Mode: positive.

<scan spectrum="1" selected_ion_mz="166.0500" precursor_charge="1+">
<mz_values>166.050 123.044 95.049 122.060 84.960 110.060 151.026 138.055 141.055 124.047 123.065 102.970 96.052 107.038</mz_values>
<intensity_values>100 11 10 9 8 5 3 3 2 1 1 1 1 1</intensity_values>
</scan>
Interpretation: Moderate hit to Coixol, c12ccc(OC)cc1oc(=O)[nH]2; C8H7NO3 as [M+H]+. The formula is firmer than the structure. Belongs to Organoheterocyclic compounds / Benzoxazoles. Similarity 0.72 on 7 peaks. Retention 2.4 min.
Peak assignments: 166.050 = C8H8NO3+ (precursor); 151.026 = C7H5NO3+•; 138.055 = C7H8NO2+; 123.044 = C7H7O2+; 122.060 = C7H8NO+; 110.060 = C6H8NO+; 95.049 = C6H7O+

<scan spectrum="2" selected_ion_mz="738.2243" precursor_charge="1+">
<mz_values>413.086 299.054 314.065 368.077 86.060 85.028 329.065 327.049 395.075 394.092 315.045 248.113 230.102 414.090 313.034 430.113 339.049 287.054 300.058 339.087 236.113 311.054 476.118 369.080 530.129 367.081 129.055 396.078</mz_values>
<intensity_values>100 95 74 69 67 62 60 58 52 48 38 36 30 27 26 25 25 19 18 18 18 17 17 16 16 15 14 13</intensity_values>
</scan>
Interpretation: Ion C33H40NO18+, likely [M+H]+ of C33H39NO18; structure open. Likely class: Flavonoids. Confidence 0.90. Retention 2.4 min.
Peak assignments: 530.129 = C25H24NO12+; 476.118 = C22H22NO11+; 430.113 = C21H20NO9+; 413.086 = C21H17O9+; 395.075 = C21H15O8+; 394.092 = C21H16NO7+; 368.077 = C19H14NO7+; 367.081 = C20H15O7+; 339.087 = C19H15O6+; 339.049 = C18H11O7+; 329.065 = C17H13O7+; 327.049 = C17H11O7+; 314.065 = C16H12NO6+; 313.034 = C16H9O7+; 311.054 = C17H11O6+; 299.054 = C16H11O6+; 287.054 = C15H11O6+; 248.113 = C10H18NO6+; 236.113 = C9H18NO6+; 230.102 = C10H16NO5+; 129.055 = C6H9O3+; 86.060 = C4H8NO+; 85.028 = C4H5O2+

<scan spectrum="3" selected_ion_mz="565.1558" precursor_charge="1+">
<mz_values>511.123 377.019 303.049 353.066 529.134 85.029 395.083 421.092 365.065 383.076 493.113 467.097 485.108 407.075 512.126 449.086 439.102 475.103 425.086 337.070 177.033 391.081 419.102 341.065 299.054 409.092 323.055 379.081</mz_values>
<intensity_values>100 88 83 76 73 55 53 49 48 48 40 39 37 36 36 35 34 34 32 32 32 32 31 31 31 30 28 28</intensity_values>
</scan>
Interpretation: Ion C26H29O14+, likely [M+H]+ of C26H28O14; structure open. Confidence 0.94. Retention 2.5 min.
Peak assignments: 529.134 = C26H25O12+; 511.123 = C26H23O11+; 493.113 = C26H21O10+; 485.108 = C24H21O11+; 475.103 = C26H19O9+; 467.097 = C24H19O10+; 449.086 = C24H17O9+; 439.102 = C23H19O9+; 421.092 = C23H17O8+; 395.083 = C14H19O13+; 383.076 = C20H15O8+; 353.066 = C19H13O7+; 341.065 = C18H13O7+; 337.070 = C19H13O6+; 323.055 = C18H11O6+; 303.049 = C15H11O7+; 299.054 = C16H11O6+; 85.029 = C4H5O2+

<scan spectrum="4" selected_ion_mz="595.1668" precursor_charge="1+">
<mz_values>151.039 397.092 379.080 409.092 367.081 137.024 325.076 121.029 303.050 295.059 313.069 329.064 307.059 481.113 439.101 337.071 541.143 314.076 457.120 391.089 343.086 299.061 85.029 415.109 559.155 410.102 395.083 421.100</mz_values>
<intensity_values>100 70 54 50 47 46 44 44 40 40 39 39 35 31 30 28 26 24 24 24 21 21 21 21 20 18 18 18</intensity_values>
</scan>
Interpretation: Composition C27H31O15+; not identified further. Confidence 1.00. Retention 2.4 min.
Peak assignments: 481.113 = C25H21O10+; 457.120 = C16H25O15+; 421.100 = C16H21O13+; 415.109 = C14H23O14+; 410.102 = C22H18O8+•; 397.092 = C21H17O8+; 395.083 = C14H19O13+; 391.089 = C15H19O12+; 367.081 = C20H15O7+; 343.086 = C11H19O12+; 337.071 = C19H13O6+; 329.064 = C17H13O7+; 325.076 = C11H17O11+; 313.069 = C17H13O6+; 307.059 = C18H11O5+; 303.050 = C15H11O7+; 299.061 = C9H15O11+; 295.059 = C17H11O5+; 151.039 = C8H7O3+; 137.024 = C7H5O3+; 121.029 = C7H5O2+; 85.029 = C4H5O2+

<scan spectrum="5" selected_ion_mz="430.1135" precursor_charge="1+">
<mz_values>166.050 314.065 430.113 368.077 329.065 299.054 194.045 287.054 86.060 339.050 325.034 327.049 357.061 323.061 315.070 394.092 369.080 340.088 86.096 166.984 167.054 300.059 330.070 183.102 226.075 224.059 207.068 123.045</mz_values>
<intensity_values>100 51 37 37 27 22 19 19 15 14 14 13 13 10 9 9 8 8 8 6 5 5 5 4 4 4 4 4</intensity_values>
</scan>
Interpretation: Ion C21H20NO9+, likely [M+H]+ of C21H19NO9; structure open. Confidence 0.96. Retention 2.3 min.
Peak assignments: 430.113 = C21H20NO9+ (precursor); 394.092 = C21H16NO7+; 368.077 = C19H14NO7+; 357.061 = C18H13O8+; 339.050 = C18H11O7+; 329.065 = C17H13O7+; 327.049 = C17H11O7+; 325.034 = C17H9O7+; 314.065 = C16H12NO6+; 299.054 = C16H11O6+; 287.054 = C15H11O6+; 194.045 = C9H8NO4+; 166.050 = C8H8NO3+; 86.096 = C5H12N+; 86.060 = C4H8NO+

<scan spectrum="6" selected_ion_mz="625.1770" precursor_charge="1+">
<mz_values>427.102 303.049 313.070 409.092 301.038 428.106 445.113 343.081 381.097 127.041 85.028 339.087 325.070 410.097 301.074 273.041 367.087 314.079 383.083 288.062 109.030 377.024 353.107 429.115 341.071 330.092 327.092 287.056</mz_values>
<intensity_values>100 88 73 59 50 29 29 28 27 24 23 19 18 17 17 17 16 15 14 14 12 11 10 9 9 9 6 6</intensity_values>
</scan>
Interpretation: Composition C28H33O16+; not identified further. Confidence 1.00. Retention 2.5 min.
Peak assignments: 445.113 = C22H21O10+; 427.102 = C22H19O9+; 383.083 = C13H19O13+; 381.097 = C21H17O7+; 367.087 = C13H19O12+; 353.107 = C13H21O11+; 343.081 = C18H15O7+; 341.071 = C11H17O12+; 339.087 = C19H15O6+; 327.092 = C11H19O11+; 325.070 = C18H13O6+; 314.079 = C17H14O6+•; 313.070 = C17H13O6+; 303.049 = C15H11O7+; 301.038 = C8H13O12+; 288.062 = C15H12O6+•; 287.056 = C15H11O6+; 273.041 = C14H9O6+; 85.028 = C4H5O2+

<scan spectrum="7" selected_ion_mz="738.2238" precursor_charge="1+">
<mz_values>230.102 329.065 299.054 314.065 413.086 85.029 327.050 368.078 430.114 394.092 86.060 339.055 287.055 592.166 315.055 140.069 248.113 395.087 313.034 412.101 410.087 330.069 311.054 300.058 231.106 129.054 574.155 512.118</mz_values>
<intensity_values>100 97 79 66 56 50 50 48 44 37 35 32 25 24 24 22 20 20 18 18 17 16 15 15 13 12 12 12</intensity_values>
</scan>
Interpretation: Ion C33H40NO18+, likely [M+H]+ of C33H39NO18; structure open. Confidence 0.90. Retention 2.5 min.
Peak assignments: 592.166 = C27H30NO14+; 574.155 = C27H28NO13+; 512.118 = C25H22NO11+; 430.114 = C21H20NO9+; 413.086 = C21H17O9+; 412.101 = C21H18NO8+; 410.087 = C21H16NO8+; 394.092 = C21H16NO7+; 368.078 = C19H14NO7+; 339.055 = C11H15O12+; 329.065 = C17H13O7+; 327.050 = C17H11O7+; 315.055 = C9H15O12+; 314.065 = C16H12NO6+; 313.034 = C16H9O7+; 311.054 = C17H11O6+; 299.054 = C16H11O6+; 287.055 = C15H11O6+; 248.113 = C10H18NO6+; 230.102 = C10H16NO5+; 129.054 = C6H9O3+; 86.060 = C4H8NO+; 85.029 = C4H5O2+

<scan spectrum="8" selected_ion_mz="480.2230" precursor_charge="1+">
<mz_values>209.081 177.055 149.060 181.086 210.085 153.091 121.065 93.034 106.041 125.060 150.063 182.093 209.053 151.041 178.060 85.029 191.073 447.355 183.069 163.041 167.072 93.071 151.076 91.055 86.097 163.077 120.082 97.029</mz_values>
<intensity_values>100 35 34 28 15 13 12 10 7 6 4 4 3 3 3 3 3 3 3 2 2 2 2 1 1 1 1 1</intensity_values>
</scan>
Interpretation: Ion C24H34NO9+, likely [M+NH4]+ of C24H30O9; structure open. Confidence 0.96. Retention 2.5 min.
Peak assignments: 209.081 = C11H13O4+; 181.086 = C10H13O3+; 177.055 = C10H9O3+; 153.091 = C9H13O2+; 149.060 = C9H9O2+; 125.060 = C7H9O2+; 121.065 = C8H9O+; 93.034 = C6H5O+

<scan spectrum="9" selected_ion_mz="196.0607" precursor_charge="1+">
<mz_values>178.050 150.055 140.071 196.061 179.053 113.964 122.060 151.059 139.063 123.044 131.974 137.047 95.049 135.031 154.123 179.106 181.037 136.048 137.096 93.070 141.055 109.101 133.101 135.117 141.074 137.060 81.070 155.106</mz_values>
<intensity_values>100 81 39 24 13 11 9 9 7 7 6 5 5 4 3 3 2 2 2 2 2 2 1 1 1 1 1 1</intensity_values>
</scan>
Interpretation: Composition C9H10NO4+; not identified further. Confidence 1.00. Retention 2.7 min.
Peak assignments: 196.061 = C9H10NO4+ (precursor); 178.050 = C9H8NO3+; 150.055 = C8H8NO2+; 140.071 = C7H10NO2+; 123.044 = C7H7O2+; 122.060 = C7H8NO+; 95.049 = C6H7O+

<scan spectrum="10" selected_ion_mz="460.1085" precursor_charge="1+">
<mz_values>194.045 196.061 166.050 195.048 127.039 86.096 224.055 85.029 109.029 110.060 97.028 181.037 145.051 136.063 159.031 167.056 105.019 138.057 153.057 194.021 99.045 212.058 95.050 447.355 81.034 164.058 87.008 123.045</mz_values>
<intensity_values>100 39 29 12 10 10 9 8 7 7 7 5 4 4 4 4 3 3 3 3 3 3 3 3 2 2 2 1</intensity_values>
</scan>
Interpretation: Composition C18H22NO13+; not identified further. Confidence 0.99. Retention 2.3 min.
Peak assignments: 224.055 = C10H10NO5+; 196.061 = C9H10NO4+; 194.045 = C9H8NO4+; 166.050 = C8H8NO3+; 127.039 = C6H7O3+; 110.060 = C6H8NO+; 109.029 = C6H5O2+; 97.028 = C5H5O2+; 86.096 = C5H12N+; 85.029 = C4H5O2+

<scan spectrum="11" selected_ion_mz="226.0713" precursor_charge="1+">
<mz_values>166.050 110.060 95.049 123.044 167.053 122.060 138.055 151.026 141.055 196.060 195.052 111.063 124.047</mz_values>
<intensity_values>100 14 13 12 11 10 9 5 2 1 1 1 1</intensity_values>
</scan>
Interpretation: Level 3: C10H11NO5 | [M+H]+ | HDMBOA or isomer | COc1ccc2c(c1)OC(O)C(=O)N2OC. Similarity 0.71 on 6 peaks. Retention 2.3 min.
Peak assignments: 166.050 = C8H8NO3+; 138.055 = C7H8NO2+; 122.060 = C7H8NO+; 110.060 = C6H8NO+

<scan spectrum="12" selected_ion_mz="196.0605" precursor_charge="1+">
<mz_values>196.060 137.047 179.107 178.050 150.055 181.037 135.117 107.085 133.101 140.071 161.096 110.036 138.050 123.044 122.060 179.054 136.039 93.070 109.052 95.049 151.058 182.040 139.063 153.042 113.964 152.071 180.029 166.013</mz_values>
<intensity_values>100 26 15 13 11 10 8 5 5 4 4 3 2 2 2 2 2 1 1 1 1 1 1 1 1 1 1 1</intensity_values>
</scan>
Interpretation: Ion C9H10NO4+, likely [M+H]+ of C9H9NO4; structure open. Confidence 0.97. Retention 2.5 min.
Peak assignments: 196.060 = C9H10NO4+ (precursor); 181.037 = C8H7NO4+•; 178.050 = C9H8NO3+; 150.055 = C8H8NO2+; 140.071 = C7H10NO2+; 137.047 = C7H7NO2+•; 136.039 = C7H6NO2+; 123.044 = C7H7O2+; 122.060 = C7H8NO+; 95.049 = C6H7O+; 93.070 = C7H9+
Possible structures for C9H9NO4 [M+H]+ (probability): 5,6-dimethoxy-1H-2,1-benzoxazol-3-one, COc1cc2[nH]oc(=O)c2cc1OC 0.08; 5,6-dimethoxy-3H-1,3-benzoxazol-2-one, COc1cc2[nH]c(=O)oc2cc1OC 0.06; 2-Hydroxy-6,7-dimethoxybenzoxazole, COc1ccc2[nH]c(=O)oc2c1OC 0.06; none of these 0.80

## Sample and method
Species: Zea mays
Instrument: Q-Exactive
Preparation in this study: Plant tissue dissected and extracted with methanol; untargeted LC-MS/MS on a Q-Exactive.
Treatment: untreated control
Material: corn plant tissue
Extract: methanol
Dataset: Corn-Bacillus Interaction V
Repository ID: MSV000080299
